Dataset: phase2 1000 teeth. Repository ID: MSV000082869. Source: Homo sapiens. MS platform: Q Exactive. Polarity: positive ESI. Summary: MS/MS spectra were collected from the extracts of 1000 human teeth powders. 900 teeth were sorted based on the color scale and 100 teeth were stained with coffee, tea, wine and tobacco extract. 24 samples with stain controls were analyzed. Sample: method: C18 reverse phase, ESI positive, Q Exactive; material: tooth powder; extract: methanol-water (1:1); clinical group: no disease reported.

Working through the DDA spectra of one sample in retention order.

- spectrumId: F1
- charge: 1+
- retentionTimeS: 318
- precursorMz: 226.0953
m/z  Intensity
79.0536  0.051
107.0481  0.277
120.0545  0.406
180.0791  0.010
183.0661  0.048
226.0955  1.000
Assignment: Drometrizole, C13H11N3O, [M+H]+, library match (level 2). SMILES c1(O)ccc(C)cc1-n1nc2ccccc2n1.
Fragment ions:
- 79.0536 C6H7+
- 107.0481 C7H7O+ from *c1cc(C)ccc1O
- 120.0545 C6H6N3+ from *n1nc2ccccc2n1
- 183.0661 C12H9NO+•
- 226.0955 precursor

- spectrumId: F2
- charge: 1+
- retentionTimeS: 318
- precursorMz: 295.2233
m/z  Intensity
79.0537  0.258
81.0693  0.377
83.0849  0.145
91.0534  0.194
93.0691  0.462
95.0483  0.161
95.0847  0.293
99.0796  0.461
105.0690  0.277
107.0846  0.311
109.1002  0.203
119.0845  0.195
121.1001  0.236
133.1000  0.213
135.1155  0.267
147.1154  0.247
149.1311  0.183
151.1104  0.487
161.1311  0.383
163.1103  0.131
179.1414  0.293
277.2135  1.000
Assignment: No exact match. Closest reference: FA 18:2;O3 ([M+H-2H2O]+ 293.2111), shifted by +2.0157 (+H2). That gives C18H31O3+. Suggests two more hydrogens (a reduced form). The formula is firmer than the structure.
Fragment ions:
- 79.0537 C6H7+
- 81.0693 C6H9+
- 83.0849 C6H11+
- 91.0534 C7H7+
- 93.0691 C7H9+
- 95.0483 C6H7O+
- 95.0847 C7H11+
- 99.0796 C6H11O+
- 105.0690 C8H9+
- 107.0846 C8H11+
- 109.1002 C8H13+
- 119.0845 C9H11+
- 121.1001 C9H13+
- 133.1000 C10H13+
- 135.1155 C10H15+
- 147.1154 C11H15+
- 149.1311 C11H17+
- 151.1104 C10H15O+
- 161.1311 C12H17+
- 163.1103 C11H15O+
- 277.2135 C18H29O2+ (loss of H2O)

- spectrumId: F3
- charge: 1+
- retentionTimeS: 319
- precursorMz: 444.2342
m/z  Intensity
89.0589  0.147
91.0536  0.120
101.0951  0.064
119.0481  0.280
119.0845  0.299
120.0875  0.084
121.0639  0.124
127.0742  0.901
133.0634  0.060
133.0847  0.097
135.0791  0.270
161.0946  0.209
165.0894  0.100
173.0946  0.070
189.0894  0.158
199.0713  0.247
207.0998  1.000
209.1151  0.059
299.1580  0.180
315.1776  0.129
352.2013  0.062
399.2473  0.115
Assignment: Likely formula C25H30O6 ([M+NH4]+, ion C25H34NO6+). Class: Benzene and substituted derivatives.
Fragment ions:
- 91.0536 C7H7+
- 101.0951 C6H13O+
- 119.0481 C8H7O+
- 119.0845 C9H11+
- 121.0639 C8H9O+
- 127.0742 C7H11O2+
- 133.0634 C9H9O+
- 135.0791 C9H11O+
- 161.0946 C11H13O+
- 165.0894 C10H13O2+
- 173.0946 C12H13O+
- 189.0894 C12H13O2+
- 207.0998 C12H15O3+
- 209.1151 C12H17O3+
- 315.1776 C16H27O6+

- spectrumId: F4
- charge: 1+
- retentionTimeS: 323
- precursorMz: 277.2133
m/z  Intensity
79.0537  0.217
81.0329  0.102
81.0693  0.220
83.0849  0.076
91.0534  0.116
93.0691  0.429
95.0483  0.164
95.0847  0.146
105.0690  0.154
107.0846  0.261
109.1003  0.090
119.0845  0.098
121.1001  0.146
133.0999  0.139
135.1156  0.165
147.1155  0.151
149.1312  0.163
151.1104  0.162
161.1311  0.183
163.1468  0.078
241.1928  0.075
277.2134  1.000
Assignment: Composition C18H29O2+; not identified further.
Fragment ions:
- 79.0537 C6H7+
- 81.0329 C5H5O+
- 81.0693 C6H9+
- 83.0849 C6H11+
- 91.0534 C7H7+
- 93.0691 C7H9+
- 95.0483 C6H7O+
- 95.0847 C7H11+
- 105.0690 C8H9+
- 107.0846 C8H11+
- 109.1003 C8H13+
- 119.0845 C9H11+
- 121.1001 C9H13+
- 133.0999 C10H13+
- 135.1156 C10H15+
- 147.1155 C11H15+
- 149.1312 C11H17+
- 151.1104 C10H15O+
- 161.1311 C12H17+
- 163.1468 C12H19+
- 241.1928 C18H25+ (loss of 2 H2O)
- 277.2134 precursor

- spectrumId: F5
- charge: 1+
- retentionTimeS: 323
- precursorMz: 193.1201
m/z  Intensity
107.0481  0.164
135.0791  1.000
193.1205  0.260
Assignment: Composition C12H17O2+; not identified further.
Fragment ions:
- 107.0481 C7H7O+ (loss of C5H10O)
- 135.0791 C9H11O+ (loss of C3H6O)
- 193.1205 precursor

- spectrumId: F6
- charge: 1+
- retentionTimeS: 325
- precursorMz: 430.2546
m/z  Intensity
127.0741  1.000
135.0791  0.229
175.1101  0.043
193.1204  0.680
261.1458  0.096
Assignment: Composition C25H36NO5+; not identified further. Class: Benzene and substituted derivatives.
Fragment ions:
- 127.0741 C7H11O2+
- 135.0791 C9H11O+
- 175.1101 C12H15O+
- 193.1204 C12H17O2+
- 261.1458 C16H21O3+

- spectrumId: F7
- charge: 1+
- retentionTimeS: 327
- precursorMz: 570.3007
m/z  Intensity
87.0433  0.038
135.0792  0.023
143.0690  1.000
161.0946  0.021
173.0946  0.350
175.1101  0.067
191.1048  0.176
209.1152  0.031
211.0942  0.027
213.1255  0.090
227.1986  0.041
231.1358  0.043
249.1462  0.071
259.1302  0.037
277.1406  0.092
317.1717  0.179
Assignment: Likely formula C32H40O8 ([M+NH4]+, ion C32H44NO8+). Class: Benzene and substituted derivatives.
Fragment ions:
- 143.0690 C7H11O3+
- 173.0946 C12H13O+
- 175.1101 C12H15O+
- 191.1048 C12H15O2+
- 213.1255 C15H17O+
- 227.1986 C14H27O2+
- 231.1358 C15H19O2+
- 249.1462 C15H21O3+
- 277.1406 C16H21O4+
- 317.1717 C19H25O4+

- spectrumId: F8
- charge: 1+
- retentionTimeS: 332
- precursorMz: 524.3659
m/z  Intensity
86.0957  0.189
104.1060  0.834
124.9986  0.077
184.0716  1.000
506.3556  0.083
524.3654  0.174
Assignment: lysophosphatidylcholine; LPC 18:0; C26H54NO7P; [M+H]+.
Fragment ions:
- 86.0957 C5H12N+
- 104.1060 C5H14NO+
- 124.9986 C2H6O4P+
- 184.0716 C5H15NO4P+
- 506.3556 C26H53NO6P+ (loss of H2O)
- 524.3654 precursor

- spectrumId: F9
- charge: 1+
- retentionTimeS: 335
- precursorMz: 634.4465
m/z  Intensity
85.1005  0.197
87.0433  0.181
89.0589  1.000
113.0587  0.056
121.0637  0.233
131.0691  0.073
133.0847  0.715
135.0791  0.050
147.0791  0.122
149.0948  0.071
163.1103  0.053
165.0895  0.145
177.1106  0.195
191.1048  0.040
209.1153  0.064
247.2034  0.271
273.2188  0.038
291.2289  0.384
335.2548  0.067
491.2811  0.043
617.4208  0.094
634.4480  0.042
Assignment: Putatively Nonoxynol-9 (C33H60O10, [M+NH4]+): O(CCOCCOCCOCCOCCOCCOCCO)CCOCCOc1ccc(CCCCCCCCC)cc1 Stereochemistry is not determined. Belongs to Phenol ethers.
Fragment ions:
- 85.1005 C6H13+ from *CCCCCC
- 87.0433 C4H7O2+
- 89.0589 C4H9O2+ from *CCOCCO
- 121.0637 C8H9O+
- 131.0691 C6H11O3+
- 133.0847 C6H13O3+ from *CCOCCOCCO
- 135.0791 C9H11O+
- 147.0791 C10H11O+
- 149.0948 C10H13O+
- 163.1103 C11H15O+
- 165.0895 C10H13O2+
- 177.1106 C8H17O4+ from *CCOCCOCCOCCO
- 191.1048 C12H15O2+
- 209.1153 C12H17O3+
- 247.2034 C17H27O+ from *CCOc1ccc(CCCCCCCCC)cc1
- 273.2188 C19H29O+
- 291.2289 C19H31O2+ from *CCOCCOc1ccc(CCCCCCCCC)cc1
- 335.2548 C21H35O3+ from *CCOCCOCCOc1ccc(CCCCCCCCC)cc1
- 491.2811 C24H43O10+ from *c1ccc(OCCOCCOCCOCCOCCOCCOCCOCCOCCO)cc1
- 617.4208 C33H61O10+ (loss of NH3)
- 634.4480 precursor

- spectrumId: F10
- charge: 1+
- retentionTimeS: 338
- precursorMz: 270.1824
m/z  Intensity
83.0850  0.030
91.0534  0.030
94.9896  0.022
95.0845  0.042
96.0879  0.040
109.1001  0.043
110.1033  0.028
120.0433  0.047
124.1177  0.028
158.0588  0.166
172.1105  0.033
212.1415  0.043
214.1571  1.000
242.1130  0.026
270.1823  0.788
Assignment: Likely formula C18H23NO ([M+H]+, ion C18H24NO+). Class: Indoles and derivatives.
Fragment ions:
- 95.0845 C7H11+
- 109.1001 C8H13+
- 120.0433 C7H6NO+
- 158.0588 C10H8NO+
- 212.1415 C15H18N+ (loss of C3H6O)
- 214.1571 C15H20N+ (loss of C3H4O)
- 270.1823 precursor

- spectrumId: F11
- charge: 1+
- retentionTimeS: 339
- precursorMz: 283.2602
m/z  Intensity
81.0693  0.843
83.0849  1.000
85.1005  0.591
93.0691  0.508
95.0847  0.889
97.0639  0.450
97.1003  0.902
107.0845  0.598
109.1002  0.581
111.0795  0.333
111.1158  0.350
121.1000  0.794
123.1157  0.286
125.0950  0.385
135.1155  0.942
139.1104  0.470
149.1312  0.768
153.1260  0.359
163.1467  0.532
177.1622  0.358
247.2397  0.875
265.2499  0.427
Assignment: Composition C18H35O2+; not identified further.
Fragment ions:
- 81.0693 C6H9+
- 83.0849 C6H11+
- 85.1005 C6H13+
- 93.0691 C7H9+
- 95.0847 C7H11+
- 97.0639 C6H9O+
- 97.1003 C7H13+
- 107.0845 C8H11+
- 109.1002 C8H13+
- 111.0795 C7H11O+
- 111.1158 C8H15+
- 121.1000 C9H13+
- 123.1157 C9H15+
- 125.0950 C8H13O+
- 135.1155 C10H15+
- 139.1104 C9H15O+
- 149.1312 C11H17+
- 153.1260 C10H17O+
- 247.2397 C18H31+ (loss of 2 H2O)
- 265.2499 C18H33O+ (loss of H2O)

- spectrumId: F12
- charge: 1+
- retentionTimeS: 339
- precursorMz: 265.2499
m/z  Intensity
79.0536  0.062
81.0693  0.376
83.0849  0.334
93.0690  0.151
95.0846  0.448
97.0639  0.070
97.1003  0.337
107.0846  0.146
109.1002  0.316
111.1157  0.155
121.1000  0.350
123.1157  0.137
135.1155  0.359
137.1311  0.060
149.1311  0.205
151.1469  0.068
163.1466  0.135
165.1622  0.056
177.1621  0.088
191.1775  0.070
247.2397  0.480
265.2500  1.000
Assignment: Composition C18H33O+; not identified further. Class: Fatty Acyls.
Fragment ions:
- 79.0536 C6H7+
- 81.0693 C6H9+
- 83.0849 C6H11+
- 93.0690 C7H9+
- 95.0846 C7H11+
- 97.0639 C6H9O+
- 97.1003 C7H13+
- 107.0846 C8H11+
- 109.1002 C8H13+
- 111.1157 C8H15+
- 121.1000 C9H13+
- 123.1157 C9H15+
- 135.1155 C10H15+
- 137.1311 C10H17+
- 149.1311 C11H17+
- 151.1469 C11H19+
- 163.1466 C12H19+
- 165.1622 C12H21+
- 177.1621 C13H21+ (loss of C5H12O)
- 191.1775 C14H23+ (loss of C4H10O)
- 247.2397 C18H31+ (loss of H2O)
- 265.2500 precursor

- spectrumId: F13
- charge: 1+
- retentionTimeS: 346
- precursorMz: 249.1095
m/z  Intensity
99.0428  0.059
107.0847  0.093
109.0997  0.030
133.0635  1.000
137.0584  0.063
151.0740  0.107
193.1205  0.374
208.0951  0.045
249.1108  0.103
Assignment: Composition C14H17O4+; not identified further.
Fragment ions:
- 99.0428 C5H7O2+
- 107.0847 C8H11+
- 133.0635 C9H9O+
- 137.0584 C8H9O2+
- 151.0740 C9H11O2+ (loss of C5H6O2)
- 193.1205 C12H17O2+ (loss of C2O2)
- 249.1108 precursor

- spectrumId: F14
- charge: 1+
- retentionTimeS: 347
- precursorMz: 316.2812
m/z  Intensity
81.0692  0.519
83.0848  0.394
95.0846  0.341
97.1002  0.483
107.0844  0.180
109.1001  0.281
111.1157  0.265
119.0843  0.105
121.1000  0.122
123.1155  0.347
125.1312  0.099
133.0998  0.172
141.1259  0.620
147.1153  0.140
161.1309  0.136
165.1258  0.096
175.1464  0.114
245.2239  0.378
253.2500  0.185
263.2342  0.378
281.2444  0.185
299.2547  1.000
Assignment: Composition C18H38NO3+; not identified further. Class: Fatty Acyls.
Fragment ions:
- 81.0692 C6H9+
- 83.0848 C6H11+
- 95.0846 C7H11+
- 97.1002 C7H13+
- 107.0844 C8H11+
- 109.1001 C8H13+
- 111.1157 C8H15+
- 119.0843 C9H11+
- 121.1000 C9H13+
- 123.1155 C9H15+
- 125.1312 C9H17+
- 133.0998 C10H13+
- 141.1259 C9H17O+
- 147.1153 C11H15+
- 161.1309 C12H17+
- 165.1258 C11H17O+
- 245.2239 C18H29+ (loss of H9NO3)
- 253.2500 C17H33O+ (loss of CH5NO2)
- 263.2342 C18H31O+ (loss of 2 H2O + NH3)
- 281.2444 C18H33O2+ (loss of H2O + NH3)
- 299.2547 C18H35O3+ (loss of NH3)

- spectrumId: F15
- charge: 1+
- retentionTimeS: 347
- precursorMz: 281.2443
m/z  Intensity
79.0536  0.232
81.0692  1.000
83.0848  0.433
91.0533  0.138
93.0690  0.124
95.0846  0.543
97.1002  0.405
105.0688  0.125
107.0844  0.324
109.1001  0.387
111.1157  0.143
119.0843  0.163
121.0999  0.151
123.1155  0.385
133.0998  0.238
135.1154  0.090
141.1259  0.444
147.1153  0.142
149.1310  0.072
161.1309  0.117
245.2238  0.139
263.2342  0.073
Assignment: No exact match. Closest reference: FA 20:2 ([M+H]+ 309.2788), shifted by -28.0313 (-C2H4). Formula C18H32O2, [M+H]+. Probably C2H4 fewer (chain two carbons shorter); the site is not known. The link is tentative. Possibly an in-source product of F14.
Fragment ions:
- 79.0536 C6H7+
- 81.0692 C6H9+
- 83.0848 C6H11+
- 91.0533 C7H7+
- 93.0690 C7H9+
- 95.0846 C7H11+
- 97.1002 C7H13+
- 105.0688 C8H9+
- 107.0844 C8H11+
- 109.1001 C8H13+
- 111.1157 C8H15+
- 119.0843 C9H11+
- 121.0999 C9H13+
- 123.1155 C9H15+
- 133.0998 C10H13+
- 135.1154 C10H15+
- 147.1153 C11H15+
- 149.1310 C11H17+
- 245.2238 C18H29+ (loss of 2 H2O)
- 263.2342 C18H31O+ (loss of H2O)

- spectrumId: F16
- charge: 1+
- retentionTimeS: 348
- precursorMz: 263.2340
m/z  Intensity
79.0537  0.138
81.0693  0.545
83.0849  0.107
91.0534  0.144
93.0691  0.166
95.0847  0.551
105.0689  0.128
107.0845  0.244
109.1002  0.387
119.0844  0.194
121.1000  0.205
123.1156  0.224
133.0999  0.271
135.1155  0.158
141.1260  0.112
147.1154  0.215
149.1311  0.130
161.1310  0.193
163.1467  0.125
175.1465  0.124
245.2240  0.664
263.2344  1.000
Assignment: Composition C18H31O+; not identified further. May be an in-source fragment of F14.
Fragment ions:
- 79.0537 C6H7+
- 81.0693 C6H9+
- 83.0849 C6H11+
- 91.0534 C7H7+
- 93.0691 C7H9+
- 95.0847 C7H11+
- 105.0689 C8H9+
- 107.0845 C8H11+
- 109.1002 C8H13+
- 119.0844 C9H11+
- 121.1000 C9H13+
- 123.1156 C9H15+
- 133.0999 C10H13+
- 135.1155 C10H15+
- 141.1260 C9H17O+
- 147.1154 C11H15+
- 149.1311 C11H17+
- 161.1310 C12H17+
- 163.1467 C12H19+
- 175.1465 C13H19+ (loss of C5H12O)
- 245.2240 C18H29+ (loss of H2O)
- 263.2344 precursor

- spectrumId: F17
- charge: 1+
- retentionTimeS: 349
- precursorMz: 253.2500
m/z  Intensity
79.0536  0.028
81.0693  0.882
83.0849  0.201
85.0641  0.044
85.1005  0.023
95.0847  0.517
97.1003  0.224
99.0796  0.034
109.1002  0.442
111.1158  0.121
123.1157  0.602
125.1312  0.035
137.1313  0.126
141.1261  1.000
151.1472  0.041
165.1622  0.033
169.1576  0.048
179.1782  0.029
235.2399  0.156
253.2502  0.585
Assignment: Composition C17H33O+; not identified further.
Fragment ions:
- 81.0693 C6H9+
- 83.0849 C6H11+
- 85.0641 C5H9O+
- 95.0847 C7H11+
- 97.1003 C7H13+
- 109.1002 C8H13+
- 111.1158 C8H15+
- 123.1157 C9H15+
- 137.1313 C10H17+
- 141.1261 C9H17O+
- 151.1472 C11H19+
- 169.1576 C11H21O+ (loss of C6H12)
- 235.2399 C17H31+ (loss of H2O)
- 253.2502 precursor

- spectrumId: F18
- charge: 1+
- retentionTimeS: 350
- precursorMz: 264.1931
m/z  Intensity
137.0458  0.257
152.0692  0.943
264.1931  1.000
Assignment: Composition C16H26NO2+; not identified further. Class: Benzene and substituted derivatives.
Fragment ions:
- 137.0458 C7H7NO2+•
- 152.0692 C8H10NO2+
- 264.1931 precursor

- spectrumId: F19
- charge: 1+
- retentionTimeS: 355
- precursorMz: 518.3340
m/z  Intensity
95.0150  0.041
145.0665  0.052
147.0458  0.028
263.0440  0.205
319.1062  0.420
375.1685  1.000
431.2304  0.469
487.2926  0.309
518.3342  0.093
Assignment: Unknown.

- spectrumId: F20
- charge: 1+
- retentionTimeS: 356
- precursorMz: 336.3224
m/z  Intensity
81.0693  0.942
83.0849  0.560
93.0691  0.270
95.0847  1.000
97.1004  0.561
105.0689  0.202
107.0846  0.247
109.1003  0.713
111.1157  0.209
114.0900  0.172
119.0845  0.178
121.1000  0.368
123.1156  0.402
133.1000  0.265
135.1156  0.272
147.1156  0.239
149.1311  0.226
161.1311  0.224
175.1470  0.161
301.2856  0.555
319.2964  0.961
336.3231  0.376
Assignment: Likely formula C22H41NO ([M+H]+, ion C22H42NO+).
Fragment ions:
- 81.0693 C6H9+
- 83.0849 C6H11+
- 93.0691 C7H9+
- 95.0847 C7H11+
- 97.1004 C7H13+
- 105.0689 C8H9+
- 107.0846 C8H11+
- 109.1003 C8H13+
- 111.1157 C8H15+
- 114.0900 C6H12NO+
- 119.0845 C9H11+
- 121.1000 C9H13+
- 123.1156 C9H15+
- 133.1000 C10H13+
- 135.1156 C10H15+
- 147.1156 C11H15+
- 149.1311 C11H17+
- 161.1311 C12H17+
- 175.1470 C13H19+
- 301.2856 C22H37+ (loss of H2O + NH3)
- 319.2964 C22H39O+ (loss of NH3)
- 336.3231 precursor

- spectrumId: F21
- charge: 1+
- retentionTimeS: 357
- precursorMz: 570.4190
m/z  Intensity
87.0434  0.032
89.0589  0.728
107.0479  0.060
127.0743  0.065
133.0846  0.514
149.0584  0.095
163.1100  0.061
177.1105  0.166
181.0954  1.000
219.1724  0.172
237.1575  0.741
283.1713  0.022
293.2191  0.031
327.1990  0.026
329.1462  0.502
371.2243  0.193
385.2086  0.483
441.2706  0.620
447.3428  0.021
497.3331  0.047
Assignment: Best structure, with high confidence: Antioxidant 1024, CC(C)(C)c1cc(CCC(=O)NNC(=O)CCc2cc(C(C)(C)C)c(O)c(C(C)(C)C)c2)cc(C(C)(C)C)c1O (C34H52N2O4, [M+NH4]+).
Fragment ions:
- 107.0479 C7H7O+ hydroxybenzyl
- 127.0743 C7H11O2+
- 149.0584 C9H9O2+
- 163.1100 C11H15O+
- 181.0954 C9H13N2O2+
- 219.1724 C15H23O+ from *Cc1cc(C(C)(C)C)c(O)c(C(C)(C)C)c1
- 237.1575 C13H21N2O2+
- 329.1462 C18H21N2O4+
- 385.2086 C22H29N2O4+
- 441.2706 C26H37N2O4+
- 497.3331 C30H45N2O4+ (loss of C4H11N)
Possible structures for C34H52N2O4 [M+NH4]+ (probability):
- Antioxidant 1024, CC(C)(C)c1cc(CCC(=O)NNC(=O)CCc2cc(C(C)(C)C)c(O)c(C(C)(C)C)c2)cc(C(C)(C)C)c1O: 92%
- other: 8%

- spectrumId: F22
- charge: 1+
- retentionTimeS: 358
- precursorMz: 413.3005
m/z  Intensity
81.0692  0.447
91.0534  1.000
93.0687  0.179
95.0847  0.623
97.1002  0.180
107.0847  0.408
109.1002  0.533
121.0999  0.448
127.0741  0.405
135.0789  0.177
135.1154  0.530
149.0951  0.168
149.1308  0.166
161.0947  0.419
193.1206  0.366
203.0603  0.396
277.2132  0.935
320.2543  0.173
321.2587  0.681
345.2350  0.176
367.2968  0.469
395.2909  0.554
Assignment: Composition C27H41O3+; not identified further.
Fragment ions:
- 81.0692 C6H9+
- 91.0534 C7H7+
- 93.0687 C7H9+
- 95.0847 C7H11+
- 97.1002 C7H13+
- 107.0847 C8H11+
- 109.1002 C8H13+
- 121.0999 C9H13+
- 127.0741 C7H11O2+
- 135.0789 C9H11O+
- 135.1154 C10H15+
- 149.0951 C10H13O+
- 149.1308 C11H17+
- 161.0947 C11H13O+
- 193.1206 C12H17O2+
- 277.2132 C18H29O2+
- 367.2968 C26H39O+ (loss of CH2O2)
- 395.2909 C27H39O2+ (loss of H2O)

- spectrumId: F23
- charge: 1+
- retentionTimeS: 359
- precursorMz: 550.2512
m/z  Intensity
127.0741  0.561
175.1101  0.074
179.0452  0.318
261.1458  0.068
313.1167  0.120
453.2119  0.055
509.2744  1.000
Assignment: No confident match or formula.

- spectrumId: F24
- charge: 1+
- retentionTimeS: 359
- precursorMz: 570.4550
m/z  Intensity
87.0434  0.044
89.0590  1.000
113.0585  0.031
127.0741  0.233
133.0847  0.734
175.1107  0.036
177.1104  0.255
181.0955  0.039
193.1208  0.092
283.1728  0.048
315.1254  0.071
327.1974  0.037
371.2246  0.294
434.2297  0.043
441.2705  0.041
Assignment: Likely formula C29H60O9 ([M+NH4]+, ion C29H64NO9+). Class: Organooxygen compounds.
Fragment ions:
- 87.0434 C4H7O2+
- 89.0590 C4H9O2+
- 127.0741 C7H11O2+
- 133.0847 C6H13O3+
- 177.1104 C8H17O4+
- 193.1208 C12H17O2+
- 283.1728 C12H27O7+
- 371.2246 C16H35O9+
Possible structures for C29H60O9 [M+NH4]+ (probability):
- CCCCCCCCCCCC(C)OCCOCCOCCOCCOCCOCCOCCOCCO: 26%
- CCCCCCCCCCCCCOCCOCCOCCOCCOCCOCCOCCOCCO: 14%
- CCCCCCCCCCC(CC)OCCOCCOCCOCCOCCOCCOCCOCCO (in silico): 4%
- CCCCCCC(CCCCCC)OCCOCCOCCOCCOCCOCCOCCOCCO (in silico): 3%
- other: 53%

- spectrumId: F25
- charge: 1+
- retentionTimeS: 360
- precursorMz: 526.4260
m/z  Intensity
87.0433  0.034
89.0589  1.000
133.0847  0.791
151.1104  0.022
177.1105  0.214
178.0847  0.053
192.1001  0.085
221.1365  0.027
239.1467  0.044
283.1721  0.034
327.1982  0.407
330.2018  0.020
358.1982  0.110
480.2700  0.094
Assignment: Likely formula C27H56O8 ([M+NH4]+, ion C27H60NO8+). Class: Organooxygen compounds.
Fragment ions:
- 178.0847 C10H12NO2+
- 192.1001 C11H14NO2+
- 239.1467 C10H23O6+
- 327.1982 C14H31O8+
Possible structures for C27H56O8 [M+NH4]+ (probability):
- CCCCCCCCCCCCCOCCOCCOCCOCCOCCOCCOCCO: 19%
- CCCCCCCCCCCC(C)OCCOCCOCCOCCOCCOCCOCCO (in silico): 10%
- other: 71%
